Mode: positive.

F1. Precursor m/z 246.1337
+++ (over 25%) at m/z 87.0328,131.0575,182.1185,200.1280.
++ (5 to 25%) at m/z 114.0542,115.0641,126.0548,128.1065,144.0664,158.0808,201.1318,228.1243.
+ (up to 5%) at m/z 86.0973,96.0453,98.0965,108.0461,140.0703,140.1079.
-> Composition C11H20NO5+; not identified further. Estimated probability 0.99. Retention time: 0.4 min.
Chance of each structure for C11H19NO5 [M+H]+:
  0.12 CC(C)CC(C(=O)O)N1CC(O)CC1C(=O)O
  0.88 not listed
Peaks:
  86.0973 C5H12N+
  96.0453 C5H6NO+
  98.0965 C6H12N+
  114.0542 C5H8NO2+
  126.0548 C6H8NO2+
  128.1065 C7H14NO+
  140.0703 C7H10NO2+
  140.1079 C8H14NO+
  144.0664 C6H10NO3+
  158.0808 C7H12NO3+ loss of C4H8O2
  182.1185 C10H16NO2+ loss of CH2O2 + H2O
  200.1280 C10H18NO3+ loss of CH2O2
  228.1243 C11H18NO4+ loss of H2O

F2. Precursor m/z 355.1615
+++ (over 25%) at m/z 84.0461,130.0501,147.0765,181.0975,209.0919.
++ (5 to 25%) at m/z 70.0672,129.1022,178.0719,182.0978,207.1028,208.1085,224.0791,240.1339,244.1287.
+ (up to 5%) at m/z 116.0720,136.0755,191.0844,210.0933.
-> C15H23N4O6+; most likely C15H22N4O6 as [M+H]+. No structure assigned. Estimated probability 0.93. Retention time: 0.5 min.
Chance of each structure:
  0.19 NC(=O)CCC(NC(=O)C1CCCN1C(=O)C1CCC(=O)N1)C(=O)O as [M+H]+ (in silico)
  0.09 Glu-Pro-Gln, NC(=O)CCC(NC(=O)C1CCCN1C(=O)C(N)CCC(=O)O)C(=O)O as [M+H-H2O]+
  0.72 not listed
Peaks:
  129.1022 C6H13N2O+
  130.0501 C5H8NO3+
  136.0755 C8H10NO+
  147.0765 C5H11N2O3+
  178.0719 C6H12NO5+
  181.0975 C9H13N2O2+
  207.1028 C12H15O3+
  208.1085 C10H14N3O2+
  209.0919 C10H13N2O3+
  240.1339 C11H18N3O3+
  244.1287 C10H18N3O4+

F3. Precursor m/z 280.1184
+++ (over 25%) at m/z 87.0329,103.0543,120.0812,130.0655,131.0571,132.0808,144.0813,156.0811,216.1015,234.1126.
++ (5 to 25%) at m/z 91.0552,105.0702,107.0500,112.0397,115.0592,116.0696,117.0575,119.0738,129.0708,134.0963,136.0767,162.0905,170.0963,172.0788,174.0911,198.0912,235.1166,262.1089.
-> Composition C14H18NO5+; not identified further. Estimated probability 1.00. Retention time: 0.6 min.
Peaks:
  91.0552 C7H7+
  103.0543 C8H7+
  105.0702 C8H9+
  107.0500 C7H7O+
  112.0397 C5H6NO2+
  120.0812 C8H10N+
  129.0708 C10H9+
  130.0655 C9H8N+
  132.0808 C9H10N+
  134.0963 C9H12N+
  136.0767 C8H10NO+
  144.0813 C10H10N+
  156.0811 C11H10N+
  170.0963 C12H12N+
  174.0911 C11H12NO+
  198.0912 C13H12NO+ loss of CH6O4
  216.1015 C13H14NO2+ loss of CH2O2 + H2O
  234.1126 C13H16NO3+ loss of CH2O2

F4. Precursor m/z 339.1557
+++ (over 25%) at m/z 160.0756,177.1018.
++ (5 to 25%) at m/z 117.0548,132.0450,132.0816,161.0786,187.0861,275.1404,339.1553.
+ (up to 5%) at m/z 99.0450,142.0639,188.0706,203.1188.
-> C16H23N2O6+; most likely C16H22N2O6 as [M+H]+. No structure assigned. Estimated probability 0.92. Retention time: 0.6 min.
Chance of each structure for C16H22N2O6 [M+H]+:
  0.12 Desoxyfructo-serotonin, O=C(CNCCc1c[nH]c2ccc(O)cc12)C(O)C(O)C(O)CO
  0.05 O=C(NCCc1c[nH]c2ccc(O)cc12)C(O)CC(O)C(O)CO (in silico)
  0.03 Oc1ccc2[nH]cc(CCNCC3(O)OCC(O)C(O)C3O)c2c1
  0.80 not listed
Peaks:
  99.0450 C5H7O2+
  117.0548 C5H9O3+
  132.0450 C8H6NO+
  132.0816 C9H10N+
  160.0756 C10H10NO+
  177.1018 C10H13N2O+
  187.0861 C11H11N2O+
  188.0706 C11H10NO2+
  203.1188 C12H15N2O+
  275.1404 C15H19N2O3+ loss of CH2O2 + H2O

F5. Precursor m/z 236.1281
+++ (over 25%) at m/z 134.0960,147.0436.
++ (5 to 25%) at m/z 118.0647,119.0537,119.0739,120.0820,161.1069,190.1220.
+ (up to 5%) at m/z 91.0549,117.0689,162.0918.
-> C13H18NO3+; most likely C13H17NO3 as [M+H]+. No structure assigned. Estimated probability 0.93. Retention time: 1.0 min.
Peaks:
  91.0549 C7H7+
  118.0647 C8H8N+
  119.0739 C8H9N+•
  134.0960 C9H12N+
  147.0436 C9H7O2+ loss of C4H11NO
  162.0918 C10H12NO+ loss of C3H6O2
  190.1220 C12H16NO+ loss of CH2O2

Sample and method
Source given for the study: food metagenome
MS platform: maXis
Setting: liquid
Material: beverage
Method: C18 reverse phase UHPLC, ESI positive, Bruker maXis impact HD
Extract: ethanol-water (9:1)
Food category: beverage_alcoholic
Dataset: GFOP - Food - Beverage - Data set 1
Keywords: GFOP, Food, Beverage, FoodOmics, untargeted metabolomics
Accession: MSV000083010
